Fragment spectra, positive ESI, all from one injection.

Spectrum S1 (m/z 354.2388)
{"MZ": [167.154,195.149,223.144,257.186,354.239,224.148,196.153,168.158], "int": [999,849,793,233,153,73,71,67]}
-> Ion C18H32N3O4+, likely [M+H]+ of C18H31N3O4; structure open. Class: Carboxylic acids and derivatives. Estimated probability 0.92. tR 2.8 min.
Assigned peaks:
167.154 C10H19N2+
195.149 C11H19N2O+
223.144 C12H19N2O2+
257.186 C13H25N2O3+ loss of C5H7NO
354.239 C18H32N3O4+ precursor

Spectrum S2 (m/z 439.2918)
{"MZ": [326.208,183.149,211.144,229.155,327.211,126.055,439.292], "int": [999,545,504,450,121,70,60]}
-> Ion C22H39N4O5+, likely [M+H]+ of C22H38N4O5; structure open. Class: Polypeptides. Estimated probability 1.00. tR 2.9 min.
Possible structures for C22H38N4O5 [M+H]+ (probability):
CC(C)CC(N)C(=O)N1CCCC1C(=O)N1CCCC1C(=O)NC(CC(C)C)C(=O)O (0.09)
CCC(C)C(N)C(=O)N1CCCC1C(=O)N1CCCC1C(=O)NC(CC(C)C)C(=O)O (in silico) (0.07)
CCC(C)C(NC(=O)C1CCCN1C(=O)C1CCCN1C(=O)C(N)CC(C)C)C(=O)O (in silico) (0.04)
CCC(C)C(N)C(=O)N1CCCC1C(=O)N1CCCC1C(=O)NC(C(=O)O)C(C)CC (in silico) (0.04)
other (0.76)
Assigned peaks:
126.055 C6H8NO2+
183.149 C10H19N2O+
211.144 C11H19N2O2+
229.155 C11H21N2O3+
326.208 C16H28N3O4+
439.292 C22H39N4O5+ precursor

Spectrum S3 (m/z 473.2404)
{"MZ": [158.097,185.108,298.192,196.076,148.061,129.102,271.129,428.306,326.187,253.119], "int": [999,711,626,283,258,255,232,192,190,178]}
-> Ion C24H33N4O6+, likely [M+H]+ of C24H32N4O6; structure open. Estimated probability 0.96. tR 2.9 min.
Assigned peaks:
129.102 C6H13N2O+
148.061 C5H10NO4+
158.097 C11H12N+
185.108 C12H13N2+
196.076 C13H10NO+
253.119 C12H17N2O4+
271.129 C12H19N2O5+
298.192 C18H24N3O+
326.187 C19H24N3O2+

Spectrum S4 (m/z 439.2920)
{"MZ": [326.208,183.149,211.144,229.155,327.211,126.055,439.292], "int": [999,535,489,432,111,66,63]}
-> Ion C22H39N4O5+, likely [M+H]+ of C22H38N4O5; structure open. Class: Polypeptides. Estimated probability 1.00. tR 2.9 min.
Possible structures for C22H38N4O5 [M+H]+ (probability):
CC(C)CC(N)C(=O)N1CCCC1C(=O)N1CCCC1C(=O)NC(CC(C)C)C(=O)O (0.09)
CCC(C)C(N)C(=O)N1CCCC1C(=O)N1CCCC1C(=O)NC(CC(C)C)C(=O)O (in silico) (0.07)
CCC(C)C(NC(=O)C1CCCN1C(=O)C1CCCN1C(=O)C(N)CC(C)C)C(=O)O (in silico) (0.04)
CCC(C)C(N)C(=O)N1CCCC1C(=O)N1CCCC1C(=O)NC(C(=O)O)C(C)CC (in silico) (0.04)
other (0.76)
Assigned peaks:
126.055 C6H8NO2+
183.149 C10H19N2O+
211.144 C11H19N2O2+
229.155 C11H21N2O3+
326.208 C16H28N3O4+
439.292 C22H39N4O5+ precursor

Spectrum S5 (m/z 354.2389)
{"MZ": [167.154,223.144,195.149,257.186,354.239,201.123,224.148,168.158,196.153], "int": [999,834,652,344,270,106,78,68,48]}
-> Ion C18H32N3O4+, likely [M+H]+ of C18H31N3O4; structure open. Class: Carboxylic acids and derivatives. Estimated probability 0.92. tR 3.1 min.
Assigned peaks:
167.154 C10H19N2+
195.149 C11H19N2O+
201.123 C9H17N2O3+
223.144 C12H19N2O2+
257.186 C13H25N2O3+ loss of C5H7NO
354.239 C18H32N3O4+ precursor

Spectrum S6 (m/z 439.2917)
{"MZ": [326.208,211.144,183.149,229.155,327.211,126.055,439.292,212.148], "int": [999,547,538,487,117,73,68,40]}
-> Ion C22H39N4O5+, likely [M+H]+ of C22H38N4O5; structure open. Class: Polypeptides. Estimated probability 1.00. tR 3.1 min.
Possible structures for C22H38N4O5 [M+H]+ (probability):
CC(C)CC(N)C(=O)N1CCCC1C(=O)N1CCCC1C(=O)NC(CC(C)C)C(=O)O (0.09)
CCC(C)C(N)C(=O)N1CCCC1C(=O)N1CCCC1C(=O)NC(CC(C)C)C(=O)O (in silico) (0.07)
CCC(C)C(NC(=O)C1CCCN1C(=O)C1CCCN1C(=O)C(N)CC(C)C)C(=O)O (in silico) (0.04)
CCC(C)C(N)C(=O)N1CCCC1C(=O)N1CCCC1C(=O)NC(C(=O)O)C(C)CC (in silico) (0.04)
other (0.76)
Assigned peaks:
126.055 C6H8NO2+
183.149 C10H19N2O+
211.144 C11H19N2O2+
229.155 C11H21N2O3+
326.208 C16H28N3O4+
439.292 C22H39N4O5+ precursor

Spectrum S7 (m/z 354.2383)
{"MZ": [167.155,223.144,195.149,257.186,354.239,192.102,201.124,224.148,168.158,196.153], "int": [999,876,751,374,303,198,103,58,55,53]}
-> Ion C18H32N3O4+, likely [M+H]+ of C18H31N3O4; structure open. Class: Carboxylic acids and derivatives. Estimated probability 0.92. tR 3.2 min.
Assigned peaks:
167.155 C10H19N2+
192.102 C11H14NO2+
195.149 C11H19N2O+
201.124 C9H17N2O3+
223.144 C12H19N2O2+
257.186 C13H25N2O3+ loss of C5H7NO
354.239 C18H32N3O4+ precursor

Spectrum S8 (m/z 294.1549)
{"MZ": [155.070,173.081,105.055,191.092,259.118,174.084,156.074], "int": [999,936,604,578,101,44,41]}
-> Ion C12H24NO7+, likely [M+NH4]+ of C12H20O7; structure open. Estimated probability 1.00. tR 3.2 min.
Possible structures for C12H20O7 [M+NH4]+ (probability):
3R-[3R-(3R-Hydroxybutyryloxy)-butyryloxy)buteric acid, CC(O)CC(=O)OC(C)CC(=O)OC(C)CC(=O)O (0.43)
2-[3-(4-hydroxybutanoyloxy)butanoyloxy]butanoic acid, CCC(OC(=O)CC(C)OC(=O)CCCO)C(=O)O (0.05)
other (0.52)
Assigned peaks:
105.055 C4H9O3+
155.070 C8H11O3+
173.081 C8H13O4+
191.092 C8H15O5+
259.118 C12H19O6+ loss of H2O + NH3

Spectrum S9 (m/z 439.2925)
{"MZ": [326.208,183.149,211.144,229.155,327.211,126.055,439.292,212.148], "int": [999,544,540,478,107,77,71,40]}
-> Ion C22H39N4O5+, likely [M+H]+ of C22H38N4O5; structure open. Class: Polypeptides. Estimated probability 1.00. tR 3.2 min.
Possible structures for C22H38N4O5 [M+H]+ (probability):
CC(C)CC(N)C(=O)N1CCCC1C(=O)N1CCCC1C(=O)NC(CC(C)C)C(=O)O (0.09)
CCC(C)C(N)C(=O)N1CCCC1C(=O)N1CCCC1C(=O)NC(CC(C)C)C(=O)O (in silico) (0.07)
CCC(C)C(NC(=O)C1CCCN1C(=O)C1CCCN1C(=O)C(N)CC(C)C)C(=O)O (in silico) (0.04)
CCC(C)C(N)C(=O)N1CCCC1C(=O)N1CCCC1C(=O)NC(C(=O)O)C(C)CC (in silico) (0.04)
other (0.76)
Assigned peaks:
126.055 C6H8NO2+
183.149 C10H19N2O+
211.144 C11H19N2O2+
229.155 C11H21N2O3+
326.208 C16H28N3O4+
439.292 C22H39N4O5+ precursor

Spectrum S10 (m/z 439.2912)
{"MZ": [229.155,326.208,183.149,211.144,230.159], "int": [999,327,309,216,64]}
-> Ion C22H39N4O5+, likely [M+H]+ of C22H38N4O5; structure open. Class: Polypeptides. Estimated probability 0.98. tR 3.4 min.
Possible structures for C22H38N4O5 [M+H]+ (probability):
CC(C)CC(N)C(=O)N1CCCC1C(=O)N1CCCC1C(=O)NC(CC(C)C)C(=O)O (0.09)
CCC(C)C(N)C(=O)N1CCCC1C(=O)N1CCCC1C(=O)NC(CC(C)C)C(=O)O (in silico) (0.07)
CCC(C)C(NC(=O)C1CCCN1C(=O)C1CCCN1C(=O)C(N)CC(C)C)C(=O)O (in silico) (0.04)
CCC(C)C(N)C(=O)N1CCCC1C(=O)N1CCCC1C(=O)NC(C(=O)O)C(C)CC (in silico) (0.04)
other (0.76)
Assigned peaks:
183.149 C10H19N2O+
211.144 C11H19N2O2+
229.155 C11H21N2O3+
326.208 C16H28N3O4+

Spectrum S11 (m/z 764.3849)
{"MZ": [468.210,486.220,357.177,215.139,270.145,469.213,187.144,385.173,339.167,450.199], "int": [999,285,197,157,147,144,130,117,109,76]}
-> No annotation. tR 3.8 min.

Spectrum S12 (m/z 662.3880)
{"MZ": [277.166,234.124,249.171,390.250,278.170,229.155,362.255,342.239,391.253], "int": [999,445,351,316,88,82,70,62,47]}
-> Unassigned. tR 3.9 min.

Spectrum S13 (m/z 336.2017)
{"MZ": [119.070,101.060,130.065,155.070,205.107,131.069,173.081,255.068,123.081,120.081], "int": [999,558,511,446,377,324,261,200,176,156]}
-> Composition C15H30NO7+; not identified further. Estimated probability 0.98. tR 4.0 min.
Assigned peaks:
101.060 C5H9O2+
119.070 C5H11O3+
123.081 C8H11O+
155.070 C8H11O3+
173.081 C8H13O4+
205.107 C9H17O5+

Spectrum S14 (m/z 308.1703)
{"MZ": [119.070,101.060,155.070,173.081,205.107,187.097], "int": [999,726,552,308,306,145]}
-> Ion C13H26NO7+, likely [M+NH4]+ of C13H22O7; structure open. Class: Carboxylic acids and derivatives. Estimated probability 0.98. tR 4.0 min.
Possible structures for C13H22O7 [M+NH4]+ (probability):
COC(=O)CC(C)OC(=O)CC(C)OC(=O)CC(C)O (0.51)
other (0.49)
Assigned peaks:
101.060 C5H9O2+
119.070 C5H11O3+
155.070 C8H11O3+
173.081 C8H13O4+
187.097 C9H15O4+
205.107 C9H17O5+

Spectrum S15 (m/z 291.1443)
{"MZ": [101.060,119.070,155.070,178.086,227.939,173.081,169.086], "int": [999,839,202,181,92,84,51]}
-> Ion C13H23O7+, likely [M+H]+ of C13H22O7; structure open. Estimated probability 0.98. tR 4.0 min.
Possible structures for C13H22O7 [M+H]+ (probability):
COC(=O)CC(C)OC(=O)CC(C)OC(=O)CC(C)O (0.31)
other (0.69)
Assigned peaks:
101.060 C5H9O2+
119.070 C5H11O3+
155.070 C8H11O3+
169.086 C9H13O3+
173.081 C8H13O4+

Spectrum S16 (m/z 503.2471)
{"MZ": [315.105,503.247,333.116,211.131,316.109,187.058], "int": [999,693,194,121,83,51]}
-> Ion C22H40NaO11+, likely [M+Na]+ of C22H40O11; structure open. Class: Fatty Acyls. Estimated probability 1.00. tR 4.7 min.
Possible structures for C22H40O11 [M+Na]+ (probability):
CCCCCCCC(CC(=O)O)OC1OC(C)C(O)C(OC2OC(C)C(O)C(O)C2O)C1O (0.13)
CCCCCCCC(CC(=O)O)OC1OC(C)C(O)C(O)C1OC1OC(C)C(O)C(O)C1O (0.12)
other (0.75)
Assigned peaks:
187.058 C6H12NaO5+
211.131 C10H20NaO3+
315.105 C12H20NaO8+
333.116 C12H22NaO9+
503.247 C22H40NaO11+ precursor

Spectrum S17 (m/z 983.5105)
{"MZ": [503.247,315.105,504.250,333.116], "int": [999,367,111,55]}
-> Unassigned. tR 4.8 min.

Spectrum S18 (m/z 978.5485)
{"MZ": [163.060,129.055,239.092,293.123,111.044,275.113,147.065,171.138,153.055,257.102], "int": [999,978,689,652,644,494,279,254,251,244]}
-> Ion C44H84NO22+, likely [2M+NH4]+ of C22H40O11; structure open. This ion alone may not settle the call. Estimated probability 0.90. tR 4.8 min.
Assigned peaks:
111.044 C6H7O2+
129.055 C6H9O3+
147.065 C6H11O4+
153.055 C8H9O3+
163.060 C6H11O5+
171.138 C10H19O2+
239.092 C12H15O5+
257.102 C12H17O6+
275.113 C12H19O7+
293.123 C12H21O8+

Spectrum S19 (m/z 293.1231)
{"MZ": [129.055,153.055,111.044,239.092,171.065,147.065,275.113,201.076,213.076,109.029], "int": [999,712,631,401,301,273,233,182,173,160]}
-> Composition C12H21O8+; not identified further. Estimated probability 0.97. tR 4.8 min.
Assigned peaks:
109.029 C6H5O2+
111.044 C6H7O2+
129.055 C6H9O3+
147.065 C6H11O4+
153.055 C8H9O3+
171.065 C8H11O4+
201.076 C9H13O5+ loss of C3H8O3
213.076 C10H13O5+ loss of C2H8O3
239.092 C12H15O5+ loss of 3 H2O
275.113 C12H19O7+ loss of H2O

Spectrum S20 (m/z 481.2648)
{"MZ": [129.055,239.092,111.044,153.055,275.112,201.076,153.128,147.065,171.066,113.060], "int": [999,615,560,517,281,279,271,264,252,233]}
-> Ion C22H41O11+, likely [M+H]+ of C22H40O11; structure open. Estimated probability 0.99. tR 4.8 min.
Possible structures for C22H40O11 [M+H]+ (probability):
CCCCCCCC(CC(=O)O)OC1OC(C)C(O)C(O)C1OC1OC(C)C(O)C(O)C1O (0.16)
other (0.84)
Assigned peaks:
111.044 C6H7O2+
113.060 C6H9O2+
129.055 C6H9O3+
147.065 C6H11O4+
153.055 C8H9O3+
153.128 C10H17O+
171.066 C8H11O4+
201.076 C9H13O5+
239.092 C12H15O5+
275.112 C12H19O7+

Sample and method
Organism or sample type: Variovorax sp. YR634
Instrument: Q Exactive
Method: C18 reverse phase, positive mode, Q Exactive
Medium: R2A
Extract: methanol-water (1:1)
Material: culture supernatant
Strain: Variovorax sp. YR634
Study: Populus trees 153 microbial isolates
Keywords: Populus tree, Plant-microbiome
